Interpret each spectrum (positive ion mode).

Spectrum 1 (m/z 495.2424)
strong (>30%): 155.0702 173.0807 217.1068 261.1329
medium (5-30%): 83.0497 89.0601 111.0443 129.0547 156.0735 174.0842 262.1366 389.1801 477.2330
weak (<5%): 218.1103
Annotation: Formula C22H38O12 ([M+H]+), rings plus double bonds: 4. No structure assigned. Retention time: 208 s.
Fragment ions: 83.0497 = C5H7O+ | 89.0601 = C4H9O2+ | 111.0443 = C6H7O2+ | 129.0547 = C6H9O3+ | 173.0807 = C8H13O4+ | 217.1068 = C10H17O5+ | 261.1329 = C12H21O6+ | 389.1801 = C18H29O9+ | 477.2330 = C22H37O11+ (H2O lost)

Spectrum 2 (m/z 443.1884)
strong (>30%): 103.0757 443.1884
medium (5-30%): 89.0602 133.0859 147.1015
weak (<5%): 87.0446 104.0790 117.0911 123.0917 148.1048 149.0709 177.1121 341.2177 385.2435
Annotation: Likely formula C19H32O10 ([M+Na]+, ion C19H32NaO10+). Class: Carboxylic acids and derivatives. Another ion of the same compound would help confirm this. (p = 0.93). Retention time: 231 s.
Fragment ions: 87.0446 = C4H7O2+ | 89.0602 = C4H9O2+ | 103.0757 = C5H11O2+ | 117.0911 = C6H13O2+ | 147.1015 = C7H15O3+ | 177.1121 = C8H17O4+ | 443.1884 = C19H32NaO10+ precursor

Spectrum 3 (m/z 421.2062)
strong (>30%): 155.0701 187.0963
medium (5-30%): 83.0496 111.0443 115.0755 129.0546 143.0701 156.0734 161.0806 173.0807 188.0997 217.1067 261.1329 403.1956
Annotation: Likely formula C19H32O10 ([M+H]+, ion C19H33O10+). Class: Carboxylic acids and derivatives. (p = 0.97). Retention time: 234 s.
Fragment ions: 83.0496 = C5H7O+ | 111.0443 = C6H7O2+ | 115.0755 = C6H11O2+ | 129.0546 = C6H9O3+ | 143.0701 = C7H11O3+ | 161.0806 = C7H13O4+ | 173.0807 = C8H13O4+ | 187.0963 = C9H15O4+ | 217.1067 = C10H17O5+ | 261.1329 = C12H21O6+ | 403.1956 = C19H31O9+ (H2O lost)
Possible structures for C19H32O10 [M+H]+ (probability): COC(=O)CCCCC(=O)OCCOCCOC(=O)CCCCC(=O)OCCO (in silico) 0.13 | none of these 0.87

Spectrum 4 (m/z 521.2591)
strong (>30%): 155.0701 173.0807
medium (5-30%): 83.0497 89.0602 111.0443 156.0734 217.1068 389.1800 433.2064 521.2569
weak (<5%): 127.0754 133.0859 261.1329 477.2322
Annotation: Composition C24H41O12+; not identified further. Class: Carboxylic acids and derivatives. (p = 0.95). Retention time: 252 s.
Fragment ions: 83.0497 = C5H7O+ | 89.0602 = C4H9O2+ | 111.0443 = C6H7O2+ | 127.0754 = C7H11O2+ | 173.0807 = C8H13O4+ | 217.1068 = C10H17O5+ | 261.1329 = C12H21O6+ | 389.1800 = C18H29O9+ | 433.2064 = C20H33O10+ (C4H8O2 lost) | 477.2322 = C22H37O11+ (C2H4O lost) | 521.2569 = C24H41O12+ precursor

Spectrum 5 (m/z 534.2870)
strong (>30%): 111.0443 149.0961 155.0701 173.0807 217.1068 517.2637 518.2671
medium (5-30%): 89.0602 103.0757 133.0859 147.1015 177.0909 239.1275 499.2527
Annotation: The ion is best explained as C21H40N7O9+. Retention time: 277 s.
Fragment ions: 89.0602 = C4H9O2+ | 103.0757 = C5H11O2+ | 111.0443 = C6H7O2+ | 147.1015 = C7H15O3+ | 149.0961 = C10H13O+ | 173.0807 = C8H13O4+ | 177.0909 = C11H13O2+ | 217.1068 = C10H17O5+ | 239.1275 = C13H19O4+ | 499.2527 = C21H35N6O8+ (H2O + NH3 lost) | 517.2637 = C21H37N6O9+ (NH3 lost)

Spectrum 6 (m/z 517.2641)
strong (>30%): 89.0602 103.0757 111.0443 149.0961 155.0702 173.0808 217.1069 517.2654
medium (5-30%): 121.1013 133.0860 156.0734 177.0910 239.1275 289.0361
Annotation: Formula only (level 4): ion C25H41O11+; adduct uncertain. Retention time: 278 s.
Fragment ions: 89.0602 = C4H9O2+ | 103.0757 = C5H11O2+ | 111.0443 = C6H7O2+ | 121.1013 = C9H13+ | 149.0961 = C10H13O+ | 173.0808 = C8H13O4+ | 177.0910 = C11H13O2+ | 217.1069 = C10H17O5+ | 239.1275 = C13H19O4+ | 517.2654 = C25H41O11+ precursor

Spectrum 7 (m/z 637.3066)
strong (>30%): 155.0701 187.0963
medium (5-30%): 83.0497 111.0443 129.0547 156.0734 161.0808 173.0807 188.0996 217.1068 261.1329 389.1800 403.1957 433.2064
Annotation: Likely formula C29H48O15 ([M+H]+, ion C29H49O15+). (p = 0.78). Retention time: 283 s.
Fragment ions: 83.0497 = C5H7O+ | 111.0443 = C6H7O2+ | 129.0547 = C6H9O3+ | 161.0808 = C7H13O4+ | 173.0807 = C8H13O4+ | 187.0963 = C9H15O4+ | 217.1068 = C10H17O5+ | 261.1329 = C12H21O6+ | 389.1800 = C18H29O9+ | 403.1957 = C19H31O9+ | 433.2064 = C20H33O10+
Possible structures for C29H48O15 [M+H]+ (probability): COC(=O)CCCCC(=O)OCCOCCOC(=O)CCCCC(=O)OCCOCCOC(=O)CCCCC(=O)OCCO (in silico) 0.13 | none of these 0.87

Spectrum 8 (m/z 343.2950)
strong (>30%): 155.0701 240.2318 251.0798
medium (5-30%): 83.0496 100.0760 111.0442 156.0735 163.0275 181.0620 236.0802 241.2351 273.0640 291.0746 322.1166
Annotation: Composition C19H39N2O3+; not identified further. (p = 0.91). Retention time: 291 s.
Fragment ions: 83.0496 = C5H7O+ | 100.0760 = C5H10NO+ | 111.0442 = C6H7O2+ | 240.2318 = C15H30NO+

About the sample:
Sample origin: Homo sapiens
Acquired on: Q Exactive
Preparation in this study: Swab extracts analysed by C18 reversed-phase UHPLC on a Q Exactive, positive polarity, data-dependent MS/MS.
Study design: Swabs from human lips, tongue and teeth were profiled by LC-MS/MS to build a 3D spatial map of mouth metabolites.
Method: C18 RP-UHPLC, Q Exactive, positive mode
Material: mouth swab
Study: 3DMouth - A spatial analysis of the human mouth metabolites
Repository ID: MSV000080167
